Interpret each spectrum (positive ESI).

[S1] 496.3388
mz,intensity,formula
86.0959,8,C5H12N+
101.0691,8,
124.9996,12,C2H6O4P+
157.0821,4,
184.0724,100,C5H15NO4P+
185.0773,6,
206.1213,4,
237.0302,4,
242.2895,3,
322.3002,3,
355.2109,3,
374.1592,4,
375.1942,5,
396.1675,3,
399.1513,4,
407.1082,3,
411.1384,5,
416.0602,3,
427.5111,4,
444.0175,4,
474.1602,3,
496.3370,38,precursor
-> The ion is C24H51NO7P+. (p = 1.00). Observed at 6.0 min.

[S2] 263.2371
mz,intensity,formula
81.0696,10,C6H9+
95.0844,14,C7H11+
97.1021,7,C7H13+
105.0685,8,
109.0995,9,
111.0806,8,C7H11O+
121.1003,21,C9H13+
123.1170,12,C9H15+
125.1318,8,C9H17+
141.1254,6,
160.0667,8,
163.1474,20,C12H19+
165.0344,8,
165.1622,6,
179.1746,11,
193.1496,13,
203.1803,10,C15H23+ (loss of C3H8O)
204.0438,8,
224.1357,8,
245.2278,35,C18H29+ (loss of H2O)
246.2336,8,
263.2360,100,precursor
-> The ion is C18H31O+. (p = 0.99). Observed at 6.0 min.

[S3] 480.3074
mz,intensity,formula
87.0257,7,
102.0571,7,
107.0841,8,
115.1098,7,
137.0983,8,
147.0591,7,
156.0120,6,
157.1210,7,
167.1413,6,
217.0918,6,
275.1566,18,
285.1920,7,
334.0909,8,
337.1106,16,
337.2705,15,
339.2883,100,C21H39O3+
340.2829,10,C20H38NO3+
441.3168,7,
460.2753,6,
462.3134,10,
478.2947,14,
480.3116,28,precursor
-> lysophosphatidylethanolamine; LPE 18:1; C23H46NO7P; [M+H]+. Observed at 6.1 min.

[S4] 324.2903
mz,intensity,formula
97.9908,8,
139.0773,10,
189.0771,8,
199.0650,16,
221.1171,7,
225.0783,8,
249.1529,11,
252.2675,23,C17H34N+ (loss of C3H4O2)
254.1295,8,
263.2030,14,
264.2376,8,
264.2682,100,C18H34N+ (loss of C2H4O2)
282.1407,7,
282.2744,7,
284.0617,12,
289.1860,9,
294.2132,8,
294.2783,7,C19H36NO+ (loss of CH2O)
300.9294,9,
305.1793,8,
305.2945,22,
306.2923,12,
-> The ion is C20H38NO2+. (p = 0.97). Observed at 6.2 min.

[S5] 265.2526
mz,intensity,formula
81.0697,6,C6H9+
83.0860,9,C6H11+
93.0698,3,C7H9+
95.0863,14,C7H11+
97.1008,9,C7H13+
107.0859,9,C8H11+
109.1021,7,C8H13+
111.0803,4,C7H11O+
111.1177,5,C8H15+
121.1016,8,C9H13+
123.1152,8,
125.0950,3,C8H13O+
135.1169,9,C10H15+
149.1325,12,C11H17+
151.1479,3,C11H19+
163.1457,8,
165.1671,3,
177.1632,5,C13H21+ (loss of C5H12O)
191.1803,4,C14H23+ (loss of C4H10O)
247.2421,37,C18H31+ (loss of H2O)
248.2450,6,
265.2523,100,precursor
-> The ion is C18H33O+. (p = 1.00). Observed at 6.3 min.

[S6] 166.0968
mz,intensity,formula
83.0617,9,C4H7N2+ (loss of C4H5NO)
83.0870,6,
84.0433,4,C4H6NO+ (loss of C4H6N2)
84.9601,10,
124.0612,6,
124.0863,100,C6H10N3+ (loss of C2H2O)
125.0706,3,
125.0914,9,
143.9927,10,
148.0670,7,
149.0279,7,
161.9991,5,
166.0977,81,precursor
-> C8H12N3O+; most likely C8H11N3O as [M+H]+. No structure assigned. (p = 0.95). Observed at 6.4 min.
Chance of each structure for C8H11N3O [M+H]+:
  N-(4,6-dimethylpyrimidin-2-yl)acetamide, CC(=O)Nc1nc(C)cc(C)n1 0.30
  none of these 0.70

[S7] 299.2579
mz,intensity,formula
81.0700,9,C6H9+
83.0859,9,C6H11+
95.0865,6,C7H11+
97.1010,13,C7H13+
107.0852,5,C8H11+
109.1010,4,C8H13+
111.1166,9,C8H15+
123.1168,11,C9H15+
125.1322,5,C9H17+
133.1017,4,C10H13+
137.1338,4,C10H17+
141.1273,31,C9H17O+
161.1329,5,C12H17+
193.1581,4,
235.2429,4,C17H31+ (loss of CH2O2 + H2O)
245.2249,14,C18H29+ (loss of 3 H2O)
253.2516,20,C17H33O+ (loss of CH2O2)
254.2572,4,
263.2365,17,C18H31O+ (loss of 2 H2O)
264.2395,4,
281.2470,19,C18H33O2+ (loss of H2O)
299.2573,100,precursor
-> The ion is C18H35O3+. Likely class: Fatty Acyls. (p = 1.00). Observed at 6.5 min.

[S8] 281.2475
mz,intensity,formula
81.0716,41,
83.0855,25,C6H11+
95.0848,32,C7H11+
97.1002,22,C7H13+
107.0832,33,
109.1026,10,
111.1171,12,C8H15+
121.1008,13,C9H13+
123.1185,19,
125.1321,13,C9H17+
141.1282,100,C9H17O+
142.1274,11,
151.1125,10,C10H15O+
161.1328,15,
163.1482,12,C12H19+
179.1808,10,C13H23+
245.2196,11,
253.2555,26,
254.2554,18,
263.2369,28,C18H31O+ (loss of H2O)
265.2526,15,
281.2504,21,precursor
-> The ion is C18H33O2+. (p = 1.00). Observed at 6.5 min.

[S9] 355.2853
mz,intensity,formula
81.0712,20,C6H9+
93.0689,7,C7H9+
95.0860,15,C7H11+
97.1020,8,C7H13+
109.1008,16,C8H13+
121.1019,15,C9H13+
123.1178,14,C9H15+
137.1332,7,C10H17+
149.1312,14,
151.1462,18,
161.1321,6,C12H17+
163.1499,7,
165.1624,13,
179.1791,14,C13H23+
181.1569,10,
245.2271,52,C18H29+
246.2285,7,
263.2372,88,C18H31O+ (loss of C3H8O3)
264.2342,16,
337.2733,58,C21H37O3+ (loss of H2O)
338.2872,10,
355.2810,100,precursor
-> [M+H]+ of C21H38O4. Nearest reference: MG 18:2; the fit is partial. The chain is known only by its carbons and double bonds. Observed at 6.7 min.

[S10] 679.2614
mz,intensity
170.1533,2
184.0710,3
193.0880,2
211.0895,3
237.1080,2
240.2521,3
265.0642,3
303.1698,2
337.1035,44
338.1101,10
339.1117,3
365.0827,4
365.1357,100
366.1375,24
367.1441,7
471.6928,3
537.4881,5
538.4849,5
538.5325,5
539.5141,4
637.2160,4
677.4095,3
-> Unknown. Observed at 6.9 min.

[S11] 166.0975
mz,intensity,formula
81.0436,5,C4H5N2+ (loss of C4H7NO)
84.9580,6,
106.0361,6,
107.0584,4,
107.9732,5,
123.0813,5,
124.0866,71,C6H10N3+ (loss of C2H2O)
125.0824,5,
148.0836,6,
149.0202,5,
149.0876,4,
150.0666,11,C7H8N3O+ (loss of CH4)
166.0980,100,precursor
-> C8H12N3O+; most likely C8H11N3O as [M+H]+. No structure assigned. (p = 0.91). Observed at 7.3 min.
Chance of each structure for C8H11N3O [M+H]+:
  1-(1,2,3,5-tetrahydropyrrolo[2,3-b]pyrazin-4-yl)ethanone, CC(=O)N1CCNc2cc[nH]c21 0.19
  CC(=O)Nc1ccc(C)c(N)n1 (in silico) 0.04
  CC(=O)Nc1nc(N)ccc1C (in silico) 0.03
  none of these 0.74

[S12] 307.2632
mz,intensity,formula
81.0695,35,C6H9+
83.0874,10,
95.0851,60,C7H11+
96.0863,8,
97.1042,13,
107.0863,26,C8H11+
109.1011,58,C8H13+
131.0861,11,C10H11+
137.1310,20,
151.1439,9,
173.1203,10,
179.1761,8,
181.1283,9,
188.1549,10,
193.1593,10,C13H21O+
195.1358,14,
209.1532,16,C13H21O2+ (loss of C7H14)
223.1709,11,C14H23O2+ (loss of C6H12)
237.1951,8,
251.2028,13,
289.2631,15,
307.2661,100,precursor
-> The ion is C20H35O2+. (p = 0.99). Observed at 7.4 min.

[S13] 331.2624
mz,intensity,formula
93.0688,8,C7H9+
95.0847,9,C7H11+
105.0765,8,
107.0852,6,C8H11+
109.0999,6,C8H13+
119.0867,9,C9H11+
121.1009,35,C9H13+
123.1105,7,
133.1001,6,C10H13+
135.1175,17,C10H15+
149.0601,100,C9H9O2+
149.0963,6,C10H13O+
149.1346,12,
150.0634,6,
163.1463,9,
221.1453,7,
235.1692,18,C15H23O2+ (loss of C7H12)
261.1838,14,C17H25O2+ (loss of C5H10)
271.2482,6,
313.2551,6,C22H33O+ (loss of H2O)
329.1584,12,
331.2627,67,precursor
-> Best ion formula, uncertain: C22H35O2+. (p = 0.79). Observed at 7.5 min.

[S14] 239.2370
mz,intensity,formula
80.9464,4,
81.0709,44,C6H9+
82.0746,15,
83.0858,36,C6H11+
84.0876,12,
85.1017,100,C6H13+
86.1044,5,
95.0561,6,
95.0866,86,C7H11+
97.1020,14,C7H13+
98.1043,4,
99.1154,7,
105.0472,4,
109.1007,36,C8H13+
123.1213,4,
137.1332,19,C10H17+
151.1519,8,
164.0674,7,
174.9408,4,
179.1806,7,C13H23+ (loss of C3H8O)
191.9943,5,
239.2385,22,precursor
-> The ion is C16H31O+. Likely class: Fatty Acyls. (p = 1.00). Observed at 7.5 min.

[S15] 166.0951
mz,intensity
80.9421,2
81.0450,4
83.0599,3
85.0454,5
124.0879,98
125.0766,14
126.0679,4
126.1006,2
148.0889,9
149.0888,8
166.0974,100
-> No confident match or formula. Observed at 8.1 min.

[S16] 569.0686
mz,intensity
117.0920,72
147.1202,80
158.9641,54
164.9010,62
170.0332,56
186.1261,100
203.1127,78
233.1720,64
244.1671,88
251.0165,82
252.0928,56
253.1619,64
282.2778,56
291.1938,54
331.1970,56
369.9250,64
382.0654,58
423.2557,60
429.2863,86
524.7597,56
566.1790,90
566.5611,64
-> No confident match or formula. Observed at 8.6 min.

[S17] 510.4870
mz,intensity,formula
90.9764,8,
195.0929,8,
216.9299,7,
226.9489,6,
236.2370,75,C16H30N+
252.1636,9,
252.2685,8,C17H34N+
254.2424,7,
263.9558,13,
264.2686,86,C18H34N+
265.2696,11,
282.2763,18,
283.1719,7,
283.2841,9,
293.1667,7,
317.8798,8,
474.4706,14,C32H60NO+ (loss of 2 H2O)
475.4825,13,
492.4753,100,C32H62NO2+ (loss of H2O)
493.4854,36,
507.3284,7,
508.5505,9,
-> [M+H]+ of Cer 32:1;O2, C32H63NO3 (rule-based lipid annotation). Only the total of carbons and double bonds is known. Observed at 9.2 min.

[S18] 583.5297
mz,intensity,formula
97.0660,6,C6H9O+
113.1400,6,
135.1181,14,C10H15+
139.1140,7,
145.0855,8,C7H13O3+
163.1492,8,C12H19+
166.0550,7,
194.0300,8,
241.2116,7,
247.2365,16,
251.1300,6,
263.9586,9,
265.2550,39,
266.2545,14,
277.1592,6,
283.2638,100,C18H35O2+
284.2674,28,
303.9391,6,
393.2000,7,
399.9225,9,
547.5122,11,C36H67O3+ (loss of 2 H2O)
565.5309,10,
-> The ion is C36H71O5+. (p = 0.91). Observed at 9.4 min.
Chance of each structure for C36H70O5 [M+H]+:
  12-(12-hydroxyoctadecanoyloxy)octadecanoic acid, CCCCCCC(O)CCCCCCCCCCC(=O)OC(CCCCCC)CCCCCCCCCCC(=O)O 0.04
  12-(7-hydroxyoctadecanoyloxy)octadecanoic acid, CCCCCCCCCCCC(O)CCCCCC(=O)OC(CCCCCC)CCCCCCCCCCC(=O)O 0.04
  2-(2-hexadecanoyloxyethoxy)ethyl hexadecanoate, CCCCCCCCCCCCCCCC(=O)OCCOCCOC(=O)CCCCCCCCCCCCCCC 0.03
  none of these 0.89

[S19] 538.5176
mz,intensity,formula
90.9777,2,
101.0697,2,
137.1390,2,
210.0814,2,
236.2389,5,C16H30N+
252.2674,14,C17H34N+
256.2752,2,
264.2681,100,C18H34N+
265.2722,23,
266.2754,4,
282.2808,19,C18H36NO+
283.2773,2,
299.0658,2,
299.2931,2,
346.3218,2,
502.4911,5,
503.5054,2,
520.4255,2,
520.5073,49,C34H66NO2+ (loss of H2O)
520.6357,2,
521.5110,21,
522.5165,4,
-> Head-group and chain ions give ceramide: Cer 18:1;O2/16:0, C34H67NO3, [M+H]+. Double-bond positions are not determined. Observed at 9.7 min.

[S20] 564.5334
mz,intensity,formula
158.9609,29,
197.0822,14,
197.1203,12,
199.0091,12,
226.9504,26,
262.2640,23,
263.9629,12,
264.2693,100,C18H34N+
265.2735,29,
282.2793,22,C18H36NO+
310.3065,22,
337.1060,23,
362.9211,14,
430.9110,21,
431.8699,12,
546.5233,97,C36H68NO2+ (loss of H2O)
547.5319,41,
561.3217,86,
561.3942,26,
561.5259,31,
562.3297,33,
562.5142,20,
-> Cer 18:1;O2/18:1, C36H69NO3, [M+H]+; ceramide by its class-specific fragments. Observed at 9.8 min.

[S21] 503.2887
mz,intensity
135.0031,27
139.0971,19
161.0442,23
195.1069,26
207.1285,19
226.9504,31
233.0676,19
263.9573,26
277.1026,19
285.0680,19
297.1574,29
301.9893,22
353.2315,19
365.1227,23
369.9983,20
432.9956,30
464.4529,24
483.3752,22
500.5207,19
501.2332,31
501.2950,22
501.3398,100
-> No confident match or formula. Observed at 10.1 min.

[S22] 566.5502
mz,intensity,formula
152.9675,10,
158.9638,17,
226.9525,14,
252.2663,14,
264.2689,100,C18H34N+
265.2791,19,
282.2800,17,C18H36NO+
283.2754,10,
294.9236,13,
310.3207,15,
337.1058,21,
362.9284,25,
430.9120,17,
529.0687,11,
530.5257,12,C36H68NO+ (loss of 2 H2O)
548.5450,95,
549.4468,9,
549.5477,29,
550.5555,14,
563.3820,17,
564.6044,11,
566.5561,13,precursor
-> Fragments are those of a ceramide. Mass fits Cer 18:1;O2/18:0, C36H71NO3, as [M+H]+. Double-bond positions are not determined. Observed at 10.4 min.

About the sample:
Organism or sample type: Homo sapiens
Instrument: impact
Material: feces
Time: day 12
Clinical group: healthy
Method: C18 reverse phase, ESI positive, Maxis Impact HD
Extract: ethanol-water (9:1)
Project: Malawi Legume Study
